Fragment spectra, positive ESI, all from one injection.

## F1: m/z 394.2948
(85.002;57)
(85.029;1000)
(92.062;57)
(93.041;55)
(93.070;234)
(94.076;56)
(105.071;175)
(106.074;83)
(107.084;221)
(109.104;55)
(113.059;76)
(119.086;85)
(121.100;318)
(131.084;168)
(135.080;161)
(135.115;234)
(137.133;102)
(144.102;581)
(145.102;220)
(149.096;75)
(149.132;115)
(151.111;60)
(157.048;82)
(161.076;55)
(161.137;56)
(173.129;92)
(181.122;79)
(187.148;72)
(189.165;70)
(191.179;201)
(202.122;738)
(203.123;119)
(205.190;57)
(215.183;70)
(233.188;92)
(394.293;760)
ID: Composition C23H40NO4+; not identified further. Confidence 1.00. Retention time: 3.3 min.
Peak assignments: 394.293 C23H40NO4+ (precursor); 202.122 C13H16NO+ loss of C10H24O3; 191.179 C14H23+; 187.148 C14H19+; 181.122 C11H17O2+; 151.111 C10H15O+; 149.132 C11H17+; 149.096 C10H13O+; 145.102 C11H13+; 144.102 C7H14NO2+; 137.133 C10H17+; 135.080 C9H11O+; 119.086 C9H11+; 113.059 C6H9O2+; 93.070 C7H9+; 85.029 C4H5O2+

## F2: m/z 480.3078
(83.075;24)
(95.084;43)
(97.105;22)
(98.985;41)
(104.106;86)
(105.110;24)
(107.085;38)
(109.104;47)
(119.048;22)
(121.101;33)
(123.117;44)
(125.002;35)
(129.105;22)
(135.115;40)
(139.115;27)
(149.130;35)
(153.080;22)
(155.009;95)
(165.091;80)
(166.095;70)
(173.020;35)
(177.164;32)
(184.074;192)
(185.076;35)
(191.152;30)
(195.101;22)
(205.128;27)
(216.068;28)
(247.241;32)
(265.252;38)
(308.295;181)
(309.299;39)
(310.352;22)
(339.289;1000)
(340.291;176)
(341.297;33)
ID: Composition C23H47NO7P+; not identified further. Confidence 1.00. Retention time: 3.7 min.
Peak assignments: 339.289 C21H39O3+ loss of C2H8NO4P; 308.295 C20H38NO+ loss of C3H9O6P; 184.074 C5H15NO4P+; 165.091 C10H13O2+; 155.009 C3H8O5P+; 123.117 C9H15+; 98.985 H4O4P+

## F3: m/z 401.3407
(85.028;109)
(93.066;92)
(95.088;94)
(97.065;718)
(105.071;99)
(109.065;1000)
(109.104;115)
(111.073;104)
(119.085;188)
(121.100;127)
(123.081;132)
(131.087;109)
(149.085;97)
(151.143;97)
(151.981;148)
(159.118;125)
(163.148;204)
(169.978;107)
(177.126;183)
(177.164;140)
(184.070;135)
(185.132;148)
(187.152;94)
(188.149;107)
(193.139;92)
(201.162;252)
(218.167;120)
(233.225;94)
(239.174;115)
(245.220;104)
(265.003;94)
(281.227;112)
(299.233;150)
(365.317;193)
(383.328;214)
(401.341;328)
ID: Composition C27H45O2+; not identified further. Confidence 0.97. Retention time: 5.8 min.
Peak assignments: 401.341 C27H45O2+ (precursor); 218.167 C15H22O+•; 185.132 C14H17+; 177.164 C13H21+; 163.148 C12H19+; 123.081 C8H11O+; 119.085 C9H11+; 109.065 C7H9O+; 97.065 C6H9O+; 85.028 C4H5O2+
Possible structures for C27H44O2 [M+H]+ (probability): 0.07 CC(C)CCCC(C)C1(O)CCC2C3CCC4=CC(=O)CCC4(C)C3CCC21C; 0.05 7-alpha-hydroxy-4-cholesten-3-one, CC(C)CCCC(C)C1CCC2C3C(O)CC4=CC(=O)CCC4(C)C3CCC12C; 0.04 CCC(CCC(C)(C)O)C1CCC2C3CCC4=CC(=O)CCC4(C)C3CCC12C; 0.04 CC(C)CCC(O)C(C)C1CCC2C3CCC4=CC(=O)CCC4(C)C3CCC12C; 0.03 CC(C)CC(O)CC(C)C1CCC2C3CCC4=CC(=O)CCC4(C)C3CCC12C; 0.77 other

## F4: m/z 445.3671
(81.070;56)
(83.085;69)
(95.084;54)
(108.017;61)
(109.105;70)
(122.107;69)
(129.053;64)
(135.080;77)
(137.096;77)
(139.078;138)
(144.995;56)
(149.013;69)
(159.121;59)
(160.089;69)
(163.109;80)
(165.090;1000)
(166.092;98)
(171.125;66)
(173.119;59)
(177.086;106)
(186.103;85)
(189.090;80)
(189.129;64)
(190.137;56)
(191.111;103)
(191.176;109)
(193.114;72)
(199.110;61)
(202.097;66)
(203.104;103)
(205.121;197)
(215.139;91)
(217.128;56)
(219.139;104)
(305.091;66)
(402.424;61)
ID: Composition C29H49O3+; not identified further. Class: Prenol lipids. Confidence 0.91. Retention time: 6.1 min.
Peak assignments: 219.139 C14H19O2+; 205.121 C13H17O2+; 189.090 C12H13O2+; 165.090 C10H13O2+; 137.096 C9H13O+; 135.080 C9H11O+; 83.085 C6H11+; 81.070 C6H9+

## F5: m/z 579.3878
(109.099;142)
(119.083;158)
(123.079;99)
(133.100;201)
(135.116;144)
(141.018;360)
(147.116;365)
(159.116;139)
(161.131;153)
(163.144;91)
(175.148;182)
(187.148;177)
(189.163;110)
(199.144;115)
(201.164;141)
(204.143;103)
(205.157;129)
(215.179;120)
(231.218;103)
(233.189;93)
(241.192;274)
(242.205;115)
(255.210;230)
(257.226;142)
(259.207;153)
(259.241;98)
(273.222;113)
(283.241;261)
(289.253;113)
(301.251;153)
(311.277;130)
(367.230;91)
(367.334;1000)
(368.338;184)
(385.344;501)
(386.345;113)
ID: Composition C33H55O8+; not identified further. Confidence 0.99. Retention time: 4.0 min.
Peak assignments: 367.334 C27H43+; 301.251 C21H33O+; 289.253 C20H33O+; 283.241 C21H31+; 259.241 C19H31+; 257.226 C19H29+; 255.210 C19H27+; 233.189 C16H25O+; 215.179 C16H23+; 201.164 C15H21+; 189.163 C14H21+; 187.148 C14H19+; 175.148 C13H19+; 159.116 C12H15+; 147.116 C11H15+; 141.018 C6H5O4+; 135.116 C10H15+

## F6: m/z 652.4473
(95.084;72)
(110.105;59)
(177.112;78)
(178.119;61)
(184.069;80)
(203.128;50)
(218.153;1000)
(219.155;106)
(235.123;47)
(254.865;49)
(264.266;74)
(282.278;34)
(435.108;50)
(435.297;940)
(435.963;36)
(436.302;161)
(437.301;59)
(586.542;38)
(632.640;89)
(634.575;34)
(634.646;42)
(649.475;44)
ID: Not annotated. Retention time: 7.0 min.

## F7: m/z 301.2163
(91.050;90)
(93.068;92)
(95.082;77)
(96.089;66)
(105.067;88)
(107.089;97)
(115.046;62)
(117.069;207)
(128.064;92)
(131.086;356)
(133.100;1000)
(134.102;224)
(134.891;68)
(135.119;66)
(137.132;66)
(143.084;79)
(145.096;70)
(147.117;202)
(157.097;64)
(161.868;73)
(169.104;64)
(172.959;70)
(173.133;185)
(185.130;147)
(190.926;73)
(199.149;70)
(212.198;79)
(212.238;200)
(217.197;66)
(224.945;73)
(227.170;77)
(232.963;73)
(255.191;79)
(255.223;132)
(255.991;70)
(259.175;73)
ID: Composition C20H29O2+; not identified further. Confidence 0.99. Retention time: 4.5 min.
Peak assignments: 173.133 C13H17+ loss of C7H12O2; 147.117 C11H15+ loss of C9H14O2; 143.084 C11H11+ loss of C9H18O2; 137.132 C10H17+ loss of C10H12O2; 133.100 C10H13+ loss of C10H16O2; 131.086 C10H11+ loss of C10H18O2; 117.069 C9H9+ loss of C11H20O2

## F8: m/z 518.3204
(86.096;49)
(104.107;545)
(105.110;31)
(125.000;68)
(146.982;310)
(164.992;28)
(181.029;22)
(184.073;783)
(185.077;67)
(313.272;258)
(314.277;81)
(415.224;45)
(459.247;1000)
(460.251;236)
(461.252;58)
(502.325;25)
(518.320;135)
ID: Level 3: C24H50NO7P | [M+Na]+ | LPC 16:0 or isomer. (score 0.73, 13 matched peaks). Retention time: 3.6 min.
Peak assignments: 518.320 C24H50NNaO7P+ (precursor); 459.247 C21H41NaO7P+ loss of C3H9N; 313.272 C19H37O3+; 146.982 C2H5NaO4P+; 104.107 C5H14NO+; 86.096 C5H12N+

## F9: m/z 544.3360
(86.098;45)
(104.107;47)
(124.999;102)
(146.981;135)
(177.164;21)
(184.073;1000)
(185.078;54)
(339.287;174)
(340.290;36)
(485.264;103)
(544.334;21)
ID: Composition C26H52NNaO7P+; not identified further. Confidence 0.95. Retention time: 3.7 min.
Peak assignments: 544.334 C26H52NNaO7P+ (precursor); 485.264 C23H43NaO7P+ loss of C3H9N; 146.981 C2H5NaO4P+; 104.107 C5H14NO+

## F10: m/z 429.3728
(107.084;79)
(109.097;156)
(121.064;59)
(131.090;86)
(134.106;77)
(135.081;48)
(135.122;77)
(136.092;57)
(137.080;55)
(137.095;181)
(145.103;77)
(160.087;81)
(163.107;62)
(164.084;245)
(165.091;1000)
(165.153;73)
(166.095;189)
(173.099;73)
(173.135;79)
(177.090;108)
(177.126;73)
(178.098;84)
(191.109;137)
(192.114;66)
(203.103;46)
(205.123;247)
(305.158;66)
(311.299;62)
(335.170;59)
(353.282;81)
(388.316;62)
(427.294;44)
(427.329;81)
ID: Composition C29H49O2+; not identified further. Confidence 0.99. Retention time: 7.1 min.
Peak assignments: 205.123 C13H17O2+; 177.090 C11H13O2+; 165.091 C10H13O2+; 137.095 C9H13O+; 135.081 C9H11O+; 121.064 C8H9O+

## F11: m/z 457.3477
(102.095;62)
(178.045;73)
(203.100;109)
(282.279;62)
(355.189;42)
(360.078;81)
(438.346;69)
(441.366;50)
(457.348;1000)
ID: Unassigned. Retention time: 5.6 min.

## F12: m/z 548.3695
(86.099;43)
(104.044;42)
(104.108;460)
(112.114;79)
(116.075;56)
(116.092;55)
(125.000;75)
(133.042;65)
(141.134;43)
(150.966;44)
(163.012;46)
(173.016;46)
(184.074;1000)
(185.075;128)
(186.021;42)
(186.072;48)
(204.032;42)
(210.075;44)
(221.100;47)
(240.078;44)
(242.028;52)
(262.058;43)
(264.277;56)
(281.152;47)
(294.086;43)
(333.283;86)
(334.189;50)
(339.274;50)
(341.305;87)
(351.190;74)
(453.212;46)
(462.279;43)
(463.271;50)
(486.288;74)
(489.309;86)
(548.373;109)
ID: LPC 20:2, C28H54NO7P, [M+H]+; lysophosphatidylcholine by its class-specific fragments. Retention time: 4.0 min.
Peak assignments: 548.373 C28H55NO7P+ (precursor); 341.305 C21H41O3+; 281.152 C19H21O2+; 240.078 C11H15NO3P+; 210.075 C10H12NO4+; 184.074 C5H15NO4P+; 125.000 C2H6O4P+; 104.108 C5H14NO+

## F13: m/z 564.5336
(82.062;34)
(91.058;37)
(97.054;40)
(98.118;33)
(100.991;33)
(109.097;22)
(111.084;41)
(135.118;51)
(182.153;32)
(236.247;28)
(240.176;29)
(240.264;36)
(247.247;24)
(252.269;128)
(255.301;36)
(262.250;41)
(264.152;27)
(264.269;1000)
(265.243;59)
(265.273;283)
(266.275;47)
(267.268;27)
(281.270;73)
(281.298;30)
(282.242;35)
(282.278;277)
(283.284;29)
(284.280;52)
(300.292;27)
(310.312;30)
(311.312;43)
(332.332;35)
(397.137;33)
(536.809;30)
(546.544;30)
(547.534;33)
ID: [M+H]+ of Cer 18:1;O2/18:1, C36H69NO3 (rule-based lipid annotation). Retention time: 7.7 min.
Peak assignments: 282.278 C18H36NO+; 264.269 C18H34N+

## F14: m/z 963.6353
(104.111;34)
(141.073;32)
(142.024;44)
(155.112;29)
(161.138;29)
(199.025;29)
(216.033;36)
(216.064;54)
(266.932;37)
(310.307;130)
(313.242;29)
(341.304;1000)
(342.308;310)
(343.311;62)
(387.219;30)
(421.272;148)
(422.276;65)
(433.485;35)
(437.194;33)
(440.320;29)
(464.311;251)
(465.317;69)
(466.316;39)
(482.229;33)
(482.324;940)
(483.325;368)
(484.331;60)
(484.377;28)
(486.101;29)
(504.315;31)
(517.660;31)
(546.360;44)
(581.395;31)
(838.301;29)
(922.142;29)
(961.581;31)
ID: Composition C46H97N2O14P2+; not identified further. Confidence 0.95. Retention time: 4.3 min.
Peak assignments: 464.311 C23H47NO6P+; 341.304 C21H41O3+; 216.064 C12H10NO3+

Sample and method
Organism or sample type: Mus musculus
Mass spectrometer: impact
Genotype: ApoE knockout
Material: feces
Project: ApoE-Knockout Mice Hypoxia Antibiotics
MassIVE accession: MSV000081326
